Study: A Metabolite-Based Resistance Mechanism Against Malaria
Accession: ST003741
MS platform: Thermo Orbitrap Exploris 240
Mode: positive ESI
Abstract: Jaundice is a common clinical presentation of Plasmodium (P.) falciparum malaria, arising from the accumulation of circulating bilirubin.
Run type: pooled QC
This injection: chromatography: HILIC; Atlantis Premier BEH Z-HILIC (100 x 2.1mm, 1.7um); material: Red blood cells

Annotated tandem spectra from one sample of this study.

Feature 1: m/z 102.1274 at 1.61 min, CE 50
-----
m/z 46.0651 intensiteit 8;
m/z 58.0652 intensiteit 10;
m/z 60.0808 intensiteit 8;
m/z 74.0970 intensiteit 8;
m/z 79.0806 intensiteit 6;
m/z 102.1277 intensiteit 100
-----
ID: Ion formula C6H16N+; adduct and structure open. Likely class: Organonitrogen compounds.
Peaks: 46.0651: C2H8N+ (C4H8 lost); 58.0652: C3H8N+ (C3H8 lost); 60.0808: C3H10N+ (C3H6 lost); 74.0970: C4H12N+ (C2H4 lost); 102.1277: precursor

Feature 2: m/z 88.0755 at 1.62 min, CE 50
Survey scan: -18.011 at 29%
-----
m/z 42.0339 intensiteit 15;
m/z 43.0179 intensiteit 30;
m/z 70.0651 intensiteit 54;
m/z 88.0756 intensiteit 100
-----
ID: C4H10NO+; most likely C4H9NO as [M+H]+. No structure assigned.
Possible structures for C4H9NO [M+H]+ (probability): Dimethylacetamide, CC(=O)N(C)C (0.15); N-ethylacetamide, CCNC(C)=O (0.06); 2-(1-Aziridinyl)ethanol, OCCN1CC1 (0.04); something else (0.75)
Peaks: 42.0339: C2H4N+ (C2H6O lost); 43.0179: C2H3O+ (C2H7N lost); 70.0651: C4H8N+ (H2O lost); 88.0756: precursor

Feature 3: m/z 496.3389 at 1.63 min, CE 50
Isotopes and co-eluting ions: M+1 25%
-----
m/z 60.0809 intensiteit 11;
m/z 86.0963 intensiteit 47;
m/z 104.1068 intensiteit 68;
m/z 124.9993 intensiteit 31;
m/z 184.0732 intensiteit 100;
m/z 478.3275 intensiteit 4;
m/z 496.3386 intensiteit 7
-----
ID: [M+H]+ of LPC 16:0, C24H50NO7P (rule-based lipid annotation). Branching and the place of the chain on the backbone are not determined.
Peaks: 60.0809: C3H10N+; 86.0963: C5H12N+; 104.1068: C5H14NO+; 124.9993: C2H6O4P+; 184.0732: C5H15NO4P+; 478.3275: C24H49NO6P+ (H2O lost); 496.3386: precursor

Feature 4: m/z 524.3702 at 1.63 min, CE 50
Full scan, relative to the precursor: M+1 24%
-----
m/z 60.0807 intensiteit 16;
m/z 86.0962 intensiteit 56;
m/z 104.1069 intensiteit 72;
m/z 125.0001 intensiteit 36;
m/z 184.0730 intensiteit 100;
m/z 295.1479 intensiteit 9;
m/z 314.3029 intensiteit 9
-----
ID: [M+H]+ of LPC 18:0, C26H54NO7P (rule-based lipid annotation). Branching and the place of the chain on the backbone are not determined.
Peaks: 60.0807: C3H10N+; 86.0962: C5H12N+; 104.1069: C5H14NO+; 125.0001: C2H6O4P+; 184.0730: C5H15NO4P+

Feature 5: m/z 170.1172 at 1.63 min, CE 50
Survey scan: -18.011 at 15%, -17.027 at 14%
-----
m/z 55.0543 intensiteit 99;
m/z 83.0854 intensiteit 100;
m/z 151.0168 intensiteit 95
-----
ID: Ion formula C9H16NO2+; adduct and structure open.
Peaks: 55.0543: C4H7+ (C5H9NO2 lost); 83.0854: C6H11+ (C3H5NO2 lost)

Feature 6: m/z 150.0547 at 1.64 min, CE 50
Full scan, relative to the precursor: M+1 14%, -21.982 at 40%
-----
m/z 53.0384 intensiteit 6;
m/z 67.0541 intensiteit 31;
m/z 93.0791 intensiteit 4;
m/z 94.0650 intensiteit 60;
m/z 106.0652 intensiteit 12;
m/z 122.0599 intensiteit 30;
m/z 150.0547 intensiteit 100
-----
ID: Ion formula C8H8NO2+; adduct and structure open. Likely class: Pyridines and derivatives.
Peaks: 53.0384: C4H5+ (C4H3NO2 lost); 67.0541: C5H7+ (C3HNO2 lost); 94.0650: C6H8N+ (C2O2 lost); 106.0652: C7H8N+ (CO2 lost); 122.0599: C7H8NO+ (CO lost); 150.0547: precursor

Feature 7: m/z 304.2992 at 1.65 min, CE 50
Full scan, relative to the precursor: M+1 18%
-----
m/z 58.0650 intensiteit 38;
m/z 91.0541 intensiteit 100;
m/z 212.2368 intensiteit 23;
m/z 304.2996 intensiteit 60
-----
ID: Benzododecinium, CCCCCCCCCCCC[N+](C)(C)Cc1ccccc1 or a close isomer (C21H38N, [M]+). Likely class: Benzene and substituted derivatives.
Possible structures for C21H38N [M]+ (probability): Benzododecinium, CCCCCCCCCCCC[N+](C)(C)Cc1ccccc1 (0.97); something else (0.03)
Peaks: 58.0650: C3H8N+; 91.0541: C7H7+; 212.2368: C14H30N+ (C7H8 lost); 304.2996: precursor

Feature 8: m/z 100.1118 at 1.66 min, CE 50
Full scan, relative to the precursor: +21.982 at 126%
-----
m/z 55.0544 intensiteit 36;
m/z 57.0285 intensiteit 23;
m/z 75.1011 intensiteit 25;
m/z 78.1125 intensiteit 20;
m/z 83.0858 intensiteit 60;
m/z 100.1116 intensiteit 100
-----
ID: Ion formula C6H14N+; adduct and structure open.
Peaks: 55.0544: C4H7+ (C2H7N lost); 83.0858: C6H11+ (NH3 lost); 100.1116: precursor

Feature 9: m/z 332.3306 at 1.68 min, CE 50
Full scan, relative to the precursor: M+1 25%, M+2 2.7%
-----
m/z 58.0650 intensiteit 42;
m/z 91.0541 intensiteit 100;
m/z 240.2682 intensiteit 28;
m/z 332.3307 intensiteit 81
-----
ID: Benzyl-dimethyl-tetradecylammonium, CCCCCCCCCCCCCC[N+](C)(C)Cc1ccccc1 or a close isomer (C23H42N, [M]+). Likely class: Benzene and substituted derivatives.
Possible structures for C23H42N [M]+ (probability): Benzyl-dimethyl-tetradecylammonium, CCCCCCCCCCCCCC[N+](C)(C)Cc1ccccc1 (0.97); something else (0.03)
Peaks: 58.0650: C3H8N+; 91.0541: C7H7+; 240.2682: C16H34N+ (C7H8 lost); 332.3307: precursor

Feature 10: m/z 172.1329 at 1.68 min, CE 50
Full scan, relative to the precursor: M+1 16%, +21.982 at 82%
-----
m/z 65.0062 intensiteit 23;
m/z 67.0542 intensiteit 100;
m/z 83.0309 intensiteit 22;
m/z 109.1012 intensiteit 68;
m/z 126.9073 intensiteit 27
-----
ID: Ion formula C9H18NO2+; adduct and structure open.
Peaks: 67.0542: C5H7+ (C4H11NO2 lost); 109.1012: C8H13+ (CH5NO2 lost)

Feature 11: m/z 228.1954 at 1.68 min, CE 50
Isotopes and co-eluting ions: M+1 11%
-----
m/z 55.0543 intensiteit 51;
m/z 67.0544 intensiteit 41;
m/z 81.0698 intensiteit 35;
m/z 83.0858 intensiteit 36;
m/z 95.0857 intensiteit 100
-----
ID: Ion formula C13H26NO2+; adduct and structure open.
Peaks: 55.0543: C4H7+ (C9H19NO2 lost); 67.0544: C5H7+ (C8H19NO2 lost); 81.0698: C6H9+ (C7H17NO2 lost); 83.0858: C6H11+ (C7H15NO2 lost); 95.0857: C7H11+ (C6H15NO2 lost)

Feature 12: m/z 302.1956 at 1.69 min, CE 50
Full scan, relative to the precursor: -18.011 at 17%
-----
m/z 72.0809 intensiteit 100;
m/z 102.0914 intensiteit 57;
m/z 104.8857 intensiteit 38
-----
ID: Ion formula C15H28NO5+; adduct and structure open.
Peaks: 72.0809: C4H10N+; 102.0914: C5H12NO+

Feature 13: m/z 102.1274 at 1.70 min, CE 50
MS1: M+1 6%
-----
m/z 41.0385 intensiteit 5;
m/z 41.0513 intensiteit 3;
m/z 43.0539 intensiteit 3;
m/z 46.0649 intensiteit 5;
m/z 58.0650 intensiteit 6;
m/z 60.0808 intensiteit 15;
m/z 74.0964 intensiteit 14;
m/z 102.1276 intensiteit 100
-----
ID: Ion formula C6H16N+; adduct and structure open. Likely class: Organonitrogen compounds.
Peaks: 41.0385: C3H5+ (C3H11N lost); 43.0539: C3H7+ (C3H9N lost); 46.0649: C2H8N+ (C4H8 lost); 58.0650: C3H8N+ (C3H8 lost); 60.0808: C3H10N+ (C3H6 lost); 74.0964: C4H12N+ (C2H4 lost); 102.1276: precursor

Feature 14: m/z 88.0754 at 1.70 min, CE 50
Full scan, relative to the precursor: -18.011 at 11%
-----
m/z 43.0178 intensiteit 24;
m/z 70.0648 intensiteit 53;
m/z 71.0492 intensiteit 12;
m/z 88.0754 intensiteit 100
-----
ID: C4H10NO+; most likely C4H9NO as [M+H]+. No structure assigned.
Possible structures for C4H9NO [M+H]+ (probability): 3-aminobutan-2-one, CC(=O)C(C)N (0.23); 4-iminobutan-2-ol, CC(O)CC=N (0.03); something else (0.74)
Peaks: 43.0178: C2H3O+ (C2H7N lost); 70.0648: C4H8N+ (H2O lost); 71.0492: C4H7O+ (NH3 lost); 88.0754: precursor

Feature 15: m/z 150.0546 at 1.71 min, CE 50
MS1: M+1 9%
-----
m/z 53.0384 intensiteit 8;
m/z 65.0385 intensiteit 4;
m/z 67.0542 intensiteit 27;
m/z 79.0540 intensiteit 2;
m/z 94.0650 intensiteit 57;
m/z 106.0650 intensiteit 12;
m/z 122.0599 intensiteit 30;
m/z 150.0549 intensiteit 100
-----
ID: Ion formula C8H8NO2+; adduct and structure open. Likely class: Pyridines and derivatives.
Peaks: 53.0384: C4H5+ (C4H3NO2 lost); 65.0385: C5H5+ (C3H3NO2 lost); 67.0542: C5H7+ (C3HNO2 lost); 79.0540: C6H7+ (C2HNO2 lost); 94.0650: C6H8N+ (C2O2 lost); 106.0650: C7H8N+ (CO2 lost); 122.0599: C7H8NO+ (CO lost); 150.0549: precursor

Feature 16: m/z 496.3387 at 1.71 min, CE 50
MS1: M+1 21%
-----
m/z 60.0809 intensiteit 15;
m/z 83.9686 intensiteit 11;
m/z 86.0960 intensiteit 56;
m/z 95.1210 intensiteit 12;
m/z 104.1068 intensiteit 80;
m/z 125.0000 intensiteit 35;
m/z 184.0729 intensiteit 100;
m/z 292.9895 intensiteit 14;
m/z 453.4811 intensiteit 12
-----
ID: lysophosphatidylcholine; LPC 16:0; C24H50NO7P; [M+H]+. The spectrum gives chain length, not branching or attachment site.
Peaks: 60.0809: C3H10N+; 86.0960: C5H12N+; 104.1068: C5H14NO+; 125.0000: C2H6O4P+; 184.0729: C5H15NO4P+

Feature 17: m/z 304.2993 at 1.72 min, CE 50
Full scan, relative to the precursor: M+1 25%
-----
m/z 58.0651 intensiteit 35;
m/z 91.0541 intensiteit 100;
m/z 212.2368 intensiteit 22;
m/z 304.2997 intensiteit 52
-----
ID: Benzododecinium, CCCCCCCCCCCC[N+](C)(C)Cc1ccccc1 or a close isomer (C21H38N, [M]+). Likely class: Benzene and substituted derivatives.
Possible structures for C21H38N [M]+ (probability): Benzododecinium, CCCCCCCCCCCC[N+](C)(C)Cc1ccccc1 (0.97); something else (0.03)
Peaks: 58.0651: C3H8N+; 91.0541: C7H7+; 212.2368: C14H30N+ (C7H8 lost); 304.2997: precursor

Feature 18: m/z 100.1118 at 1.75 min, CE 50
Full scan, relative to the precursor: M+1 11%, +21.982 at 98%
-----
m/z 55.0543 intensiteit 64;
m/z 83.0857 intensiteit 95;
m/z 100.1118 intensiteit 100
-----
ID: Ion formula C6H14N+; adduct and structure open.
Peaks: 55.0543: C4H7+ (C2H7N lost); 83.0857: C6H11+ (NH3 lost); 100.1118: precursor

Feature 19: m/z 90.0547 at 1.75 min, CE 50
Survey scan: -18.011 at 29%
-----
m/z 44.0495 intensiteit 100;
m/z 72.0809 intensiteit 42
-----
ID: C3H8NO2+; most likely C3H7NO2 as [M+H]+. No structure assigned. Likely class: Carboxylic acids and derivatives.
Possible structures for C3H7NO2 [M+H]+ (probability): Alanine, CC(N)C(=O)O (0.25); Sarcosine, CNCC(=O)O (0.13); something else (0.62)
Peaks: 44.0495: C2H6N+ (CH2O2 lost)

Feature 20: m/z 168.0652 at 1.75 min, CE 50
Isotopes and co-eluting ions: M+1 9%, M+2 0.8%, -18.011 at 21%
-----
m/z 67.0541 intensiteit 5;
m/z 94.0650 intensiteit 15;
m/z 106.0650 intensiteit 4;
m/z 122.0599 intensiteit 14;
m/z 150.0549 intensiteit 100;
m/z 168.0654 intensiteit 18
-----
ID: C8H10NO3+; most likely C8H9NO3 as [M+H]+. No structure assigned. Likely class: Pyridines and derivatives.
Possible structures for C8H9NO3 [M+H]+ (probability): Pyridoxal, Cc1ncc(CO)c(C=O)c1O (0.15); something else (0.85)
Peaks: 67.0541: C5H7+ (C3H3NO3 lost); 94.0650: C6H8N+ (C2H2O3 lost); 106.0650: C7H8N+ (CH2O3 lost); 122.0599: C7H8NO+ (CH2O2 lost); 150.0549: C8H8NO2+ (H2O lost); 168.0654: precursor

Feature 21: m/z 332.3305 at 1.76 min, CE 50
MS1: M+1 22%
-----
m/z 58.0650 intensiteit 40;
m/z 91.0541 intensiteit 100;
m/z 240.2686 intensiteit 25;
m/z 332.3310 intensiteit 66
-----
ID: Benzyl-dimethyl-tetradecylammonium, CCCCCCCCCCCCCC[N+](C)(C)Cc1ccccc1 or a close isomer (C23H42N, [M]+). Likely class: Benzene and substituted derivatives.
Possible structures for C23H42N [M]+ (probability): Benzyl-dimethyl-tetradecylammonium, CCCCCCCCCCCCCC[N+](C)(C)Cc1ccccc1 (0.97); something else (0.03)
Peaks: 58.0650: C3H8N+; 91.0541: C7H7+; 240.2686: C16H34N+ (C7H8 lost); 332.3310: precursor

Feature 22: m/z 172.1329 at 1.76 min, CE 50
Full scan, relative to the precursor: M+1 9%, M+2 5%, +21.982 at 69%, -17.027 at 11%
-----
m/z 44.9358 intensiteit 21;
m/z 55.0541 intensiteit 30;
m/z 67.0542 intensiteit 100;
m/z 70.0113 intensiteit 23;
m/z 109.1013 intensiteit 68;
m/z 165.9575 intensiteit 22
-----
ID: Ion formula C9H18NO2+; adduct and structure open.
Peaks: 55.0541: C4H7+ (C5H11NO2 lost); 67.0542: C5H7+ (C4H11NO2 lost); 109.1013: C8H13+ (CH5NO2 lost)

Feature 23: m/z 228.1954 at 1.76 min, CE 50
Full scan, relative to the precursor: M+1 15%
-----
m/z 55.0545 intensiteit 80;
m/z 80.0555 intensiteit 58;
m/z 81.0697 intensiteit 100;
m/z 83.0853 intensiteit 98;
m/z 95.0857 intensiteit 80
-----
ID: Ion formula C13H26NO2+; adduct and structure open.
Peaks: 55.0545: C4H7+ (C9H19NO2 lost); 81.0697: C6H9+ (C7H17NO2 lost); 83.0853: C6H11+ (C7H15NO2 lost); 95.0857: C7H11+ (C6H15NO2 lost)

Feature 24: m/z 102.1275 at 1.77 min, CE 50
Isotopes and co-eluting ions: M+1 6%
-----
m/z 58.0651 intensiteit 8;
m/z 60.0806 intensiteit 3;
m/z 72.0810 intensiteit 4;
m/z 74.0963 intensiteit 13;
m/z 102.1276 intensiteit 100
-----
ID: C6H16N+; most likely C6H15N as [M+H]+. No structure assigned. Likely class: Organonitrogen compounds.
Possible structures for C6H15N [M+H]+ (probability): Triethylamine, CCN(CC)CC (0.45); something else (0.55)
Peaks: 58.0651: C3H8N+ (C3H8 lost); 60.0806: C3H10N+ (C3H6 lost); 72.0810: C4H10N+ (C2H6 lost); 74.0963: C4H12N+ (C2H4 lost); 102.1276: precursor

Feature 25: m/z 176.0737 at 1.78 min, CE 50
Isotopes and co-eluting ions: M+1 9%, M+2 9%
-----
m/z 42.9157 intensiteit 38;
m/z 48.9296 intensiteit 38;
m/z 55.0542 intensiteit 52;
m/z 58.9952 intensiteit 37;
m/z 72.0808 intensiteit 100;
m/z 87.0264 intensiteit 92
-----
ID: C7H14NO2S+; most likely C7H13NO2S as [M+H]+. No structure assigned. Likely class: Carboxylic acids and derivatives.
Possible structures for C7H13NO2S [M+H]+ (probability): 2-propan-2-yl-1,3-thiazolidine-4-carboxylic acid, CC(C)C1NC(C(=O)O)CS1 (0.09); 2-propyl-1,3-thiazolidine-4-carboxylic acid, CCCC1NC(C(=O)O)CS1 (0.09); 5,6-dimethylthiomorpholine-3-carboxylic acid, CC1NC(C(=O)O)CSC1C (0.06); something else (0.76)
Peaks: 55.0542: C4H7+ (C3H7NO2S lost); 58.9952: C2H3S+ (C5H11NO2 lost); 72.0808: C4H10N+ (C3H4O2S lost); 87.0264: C4H7S+ (C3H7NO2 lost)
